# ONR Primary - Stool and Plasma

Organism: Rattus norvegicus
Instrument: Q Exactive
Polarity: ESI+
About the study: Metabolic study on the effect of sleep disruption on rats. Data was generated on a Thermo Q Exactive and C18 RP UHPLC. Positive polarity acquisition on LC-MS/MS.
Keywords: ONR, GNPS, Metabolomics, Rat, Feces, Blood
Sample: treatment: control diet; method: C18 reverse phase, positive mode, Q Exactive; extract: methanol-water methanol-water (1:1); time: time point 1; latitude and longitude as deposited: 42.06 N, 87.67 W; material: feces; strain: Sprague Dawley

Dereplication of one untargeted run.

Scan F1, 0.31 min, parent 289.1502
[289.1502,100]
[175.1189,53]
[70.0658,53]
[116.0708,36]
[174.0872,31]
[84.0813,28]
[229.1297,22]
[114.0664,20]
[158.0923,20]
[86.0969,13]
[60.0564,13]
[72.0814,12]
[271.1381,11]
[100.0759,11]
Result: Ion formula probably C11H21N4O5+. Another ion of the same compound would help confirm this. Estimated probability 0.82.
Peak assignments: m/z 289.1502 C11H21N4O5+ precursor; m/z 229.1297 C9H17N4O3+ loss of C2H4O2; m/z 175.1189 C6H15N4O2+; m/z 174.0872 C6H12N3O3+; m/z 158.0923 C6H12N3O2+; m/z 116.0708 C5H10NO2+; m/z 114.0664 C4H8N3O+; m/z 100.0759 C5H10NO+; m/z 86.0969 C5H12N+; m/z 84.0813 C5H10N+; m/z 72.0814 C4H10N+; m/z 70.0658 C4H8N+

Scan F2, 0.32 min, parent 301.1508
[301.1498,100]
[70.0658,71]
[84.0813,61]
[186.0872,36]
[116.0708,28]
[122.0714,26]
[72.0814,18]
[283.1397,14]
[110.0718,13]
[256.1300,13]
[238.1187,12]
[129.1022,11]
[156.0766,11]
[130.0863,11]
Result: Ion formula probably C12H21N4O5+. Estimated probability 0.61.
Peak assignments: m/z 301.1498 C12H21N4O5+ precursor; m/z 283.1397 C12H19N4O4+ loss of H2O; m/z 256.1300 C11H18N3O4+ loss of CH3NO; m/z 238.1187 C11H16N3O3+ loss of CH5NO2; m/z 186.0872 C7H12N3O3+; m/z 156.0766 C6H10N3O2+; m/z 130.0863 C6H12NO2+; m/z 129.1022 C6H13N2O+; m/z 122.0714 C6H8N3+; m/z 116.0708 C5H10NO2+; m/z 110.0718 C5H8N3+; m/z 84.0813 C5H10N+; m/z 72.0814 C4H10N+; m/z 70.0658 C4H8N+

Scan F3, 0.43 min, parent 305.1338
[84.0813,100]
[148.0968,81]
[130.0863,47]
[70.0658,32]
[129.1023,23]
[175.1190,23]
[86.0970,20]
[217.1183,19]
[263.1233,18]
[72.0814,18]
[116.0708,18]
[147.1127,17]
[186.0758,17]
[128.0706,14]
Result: C12H21N2O7+; most likely C12H20N2O7 as [M+H]+. No structure assigned. Estimated probability 0.93.
Peak assignments: m/z 263.1233 C10H19N2O6+ loss of C2H2O; m/z 217.1183 C9H17N2O4+ loss of C3H4O3; m/z 186.0758 C8H12NO4+; m/z 148.0968 C6H14NO3+; m/z 147.1127 C6H15N2O2+; m/z 130.0863 C6H12NO2+; m/z 129.1023 C6H13N2O+; m/z 128.0706 C6H10NO2+; m/z 116.0708 C5H10NO2+; m/z 86.0970 C5H12N+; m/z 84.0813 C5H10N+; m/z 72.0814 C4H10N+; m/z 70.0658 C4H8N+

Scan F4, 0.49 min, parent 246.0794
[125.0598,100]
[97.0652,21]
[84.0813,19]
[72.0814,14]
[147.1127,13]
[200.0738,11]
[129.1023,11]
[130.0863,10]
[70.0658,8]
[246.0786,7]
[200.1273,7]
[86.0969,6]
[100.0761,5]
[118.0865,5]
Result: C10H16NO4S+; most likely C10H15NO4S as [M+H]+. No structure assigned. Estimated probability 0.88.
Peak assignments: m/z 246.0786 C10H16NO4S+ precursor; m/z 200.0738 C9H14NO2S+ loss of CH2O2; m/z 130.0863 C6H12NO2+; m/z 125.0598 C7H9O2+; m/z 118.0865 C5H12NO2+; m/z 100.0761 C5H10NO+; m/z 97.0652 C6H9O+; m/z 86.0969 C5H12N+; m/z 84.0813 C5H10N+; m/z 72.0814 C4H10N+; m/z 70.0658 C4H8N+

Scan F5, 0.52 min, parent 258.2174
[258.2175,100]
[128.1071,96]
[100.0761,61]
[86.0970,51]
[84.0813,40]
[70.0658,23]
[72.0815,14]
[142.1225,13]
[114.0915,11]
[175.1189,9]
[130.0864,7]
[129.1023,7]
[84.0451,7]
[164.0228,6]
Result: Ion formula probably C13H28N3O2+. Estimated probability 0.78.
Peak assignments: m/z 258.2175 C13H28N3O2+ precursor; m/z 142.1225 C8H16NO+; m/z 130.0864 C6H12NO2+; m/z 129.1023 C6H13N2O+; m/z 128.1071 C7H14NO+; m/z 114.0915 C6H12NO+; m/z 100.0761 C5H10NO+; m/z 86.0970 C5H12N+; m/z 84.0813 C5H10N+; m/z 84.0451 C4H6NO+; m/z 72.0815 C4H10N+; m/z 70.0658 C4H8N+

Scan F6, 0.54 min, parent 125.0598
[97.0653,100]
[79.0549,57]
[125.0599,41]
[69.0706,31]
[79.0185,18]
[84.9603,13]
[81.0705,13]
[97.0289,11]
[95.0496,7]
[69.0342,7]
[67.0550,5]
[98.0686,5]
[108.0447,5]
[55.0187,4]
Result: The ion is C7H9O2+. Estimated probability 1.00. Possibly an in-source product of F4.
Peak assignments: m/z 125.0599 C7H9O2+ precursor; m/z 97.0653 C6H9O+ loss of CO; m/z 97.0289 C5H5O2+ loss of C2H4; m/z 95.0496 C6H7O+ loss of CH2O; m/z 81.0705 C6H9+ loss of CO2; m/z 79.0549 C6H7+ loss of CH2O2; m/z 79.0185 C5H3O+ loss of C2H6O; m/z 69.0706 C5H9+ loss of C2O2; m/z 69.0342 C4H5O+ loss of C3H4O; m/z 67.0550 C5H7+ loss of C2H2O2; m/z 55.0187 C3H3O+ loss of C4H6O

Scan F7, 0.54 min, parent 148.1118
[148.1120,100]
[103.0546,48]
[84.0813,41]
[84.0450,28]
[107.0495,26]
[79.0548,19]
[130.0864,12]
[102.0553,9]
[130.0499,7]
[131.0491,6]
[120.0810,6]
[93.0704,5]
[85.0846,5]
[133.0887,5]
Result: The ion is C10H14N+. Another ion of the same compound would help confirm this. Estimated probability 0.93.
Peak assignments: m/z 148.1120 C10H14N+ precursor; m/z 120.0810 C8H10N+ loss of C2H4; m/z 103.0546 C8H7+ loss of C2H7N; m/z 93.0704 C7H9+ loss of C3H5N; m/z 84.0813 C5H10N+ loss of C5H4; m/z 79.0548 C6H7+ loss of C4H7N

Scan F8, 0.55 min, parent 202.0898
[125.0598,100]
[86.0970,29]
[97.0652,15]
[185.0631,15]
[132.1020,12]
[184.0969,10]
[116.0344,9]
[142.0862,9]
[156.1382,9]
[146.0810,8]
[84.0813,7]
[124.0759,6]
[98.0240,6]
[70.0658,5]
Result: The ion is C9H16NO2S+. Estimated probability 0.92.
Peak assignments: m/z 185.0631 C9H13O2S+ loss of NH3; m/z 142.0862 C7H12NO2+ loss of C2H4S; m/z 132.1020 C6H14NO2+ loss of C3H2S; m/z 125.0598 C7H9O2+ loss of C2H7NS; m/z 124.0759 C7H10NO+ loss of C2H6OS; m/z 98.0240 C4H4NO2+; m/z 97.0652 C6H9O+; m/z 86.0970 C5H12N+; m/z 84.0813 C5H10N+; m/z 70.0658 C4H8N+

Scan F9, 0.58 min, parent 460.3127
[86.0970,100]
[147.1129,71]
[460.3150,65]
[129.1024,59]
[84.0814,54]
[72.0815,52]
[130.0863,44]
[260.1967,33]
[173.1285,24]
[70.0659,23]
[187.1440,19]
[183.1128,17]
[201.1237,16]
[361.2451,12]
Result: C21H42N5O6+; most likely C21H41N5O6 as [M+H]+. No structure assigned. Likely class: Polypeptides. Estimated probability 0.91.
Structure candidates for C21H41N5O6 [M+H]+, most likely first: 6% CC(C)CC(N)C(=O)NC(C(=O)NC(C(=O)NC(CCCCN)C(=O)O)C(C)C)C(C)O (in silico); 4% CC(C)CC(NC(=O)C(NC(=O)C(N)C(C)C)C(C)O)C(=O)NC(CCCCN)C(=O)O (in silico); 90% not listed
Peak assignments: m/z 460.3150 C21H42N5O6+ precursor; m/z 361.2451 C16H33N4O5+ loss of C5H9NO; m/z 260.1967 C12H26N3O3+; m/z 201.1237 C9H17N2O3+; m/z 187.1440 C9H19N2O2+; m/z 183.1128 C9H15N2O2+; m/z 173.1285 C8H17N2O2+; m/z 147.1129 C6H15N2O2+; m/z 130.0863 C6H12NO2+; m/z 129.1024 C6H13N2O+; m/z 86.0970 C5H12N+; m/z 84.0814 C5H10N+; m/z 72.0815 C4H10N+; m/z 70.0659 C4H8N+

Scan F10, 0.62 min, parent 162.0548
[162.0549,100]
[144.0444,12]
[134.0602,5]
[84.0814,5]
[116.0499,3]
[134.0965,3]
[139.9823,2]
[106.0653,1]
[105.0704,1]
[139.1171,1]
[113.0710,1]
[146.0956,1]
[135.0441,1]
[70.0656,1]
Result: C9H8NO2+; most likely C9H7NO2 as [M+H]+. No structure assigned. Estimated probability 0.97.
Structure candidates for C9H7NO2 [M+H]+, most likely first: 11% 2,8-Quinolinediol, O=c1ccc2cccc(O)c2[nH]1; 9% Quinoline-4,8-diol, Oc1ccnc2c(O)cccc12; 7% 1,5-isoquinolinediol, O=c1[nH]ccc2c(O)cccc12; 73% not listed
Peak assignments: m/z 162.0549 C9H8NO2+ precursor; m/z 144.0444 C9H6NO+ loss of H2O; m/z 135.0441 C8H7O2+ loss of HCN; m/z 134.0602 C8H8NO+ loss of CO; m/z 116.0499 C8H6N+ loss of CH2O2; m/z 106.0653 C7H8N+ loss of C2O2

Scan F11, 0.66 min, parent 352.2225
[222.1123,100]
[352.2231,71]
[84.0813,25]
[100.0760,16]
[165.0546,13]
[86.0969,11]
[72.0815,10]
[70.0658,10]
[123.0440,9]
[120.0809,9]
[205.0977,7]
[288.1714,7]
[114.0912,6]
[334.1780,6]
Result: C18H30N3O4+; most likely C18H29N3O4 as [M+H]+. No structure assigned. Likely class: Phenols. Estimated probability 0.95.
Structure candidates for C18H29N3O4 [M+H]+, most likely first: 15% CC(=O)NCCCCNCCCNC(=O)CCc1ccc(O)c(O)c1 (in silico); 6% CC(=O)NCCCNCCCCNC(=O)CCc1ccc(O)c(O)c1 (in silico); 79% not listed
Peak assignments: m/z 352.2231 C18H30N3O4+ precursor; m/z 288.1714 C16H22N3O2+ loss of C2H8O2; m/z 222.1123 C12H16NO3+; m/z 205.0977 C11H13N2O2+; m/z 165.0546 C9H9O3+; m/z 123.0440 C7H7O2+; m/z 120.0809 C8H10N+; m/z 114.0912 C6H12NO+; m/z 100.0760 C5H10NO+; m/z 86.0969 C5H12N+; m/z 84.0813 C5H10N+; m/z 72.0815 C4H10N+; m/z 70.0658 C4H8N+

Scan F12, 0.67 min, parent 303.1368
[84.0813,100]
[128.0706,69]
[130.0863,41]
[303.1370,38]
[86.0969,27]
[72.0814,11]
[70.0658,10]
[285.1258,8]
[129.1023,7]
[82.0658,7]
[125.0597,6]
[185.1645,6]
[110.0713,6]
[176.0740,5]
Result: C13H23N2O4S+ fits the precursor and fragments; [M+H]+ of C13H22N2O4S. Structure not assigned.
Peak assignments: m/z 303.1370 C13H23N2O4S+ precursor; m/z 185.1645 C10H21N2O+; m/z 176.0740 C7H14NO2S+; m/z 130.0863 C6H12NO2+; m/z 129.1023 C6H13N2O+; m/z 128.0706 C6H10NO2+; m/z 125.0597 C7H9O2+; m/z 86.0969 C5H12N+; m/z 84.0813 C5H10N+; m/z 82.0658 C5H8N+; m/z 72.0814 C4H10N+; m/z 70.0658 C4H8N+
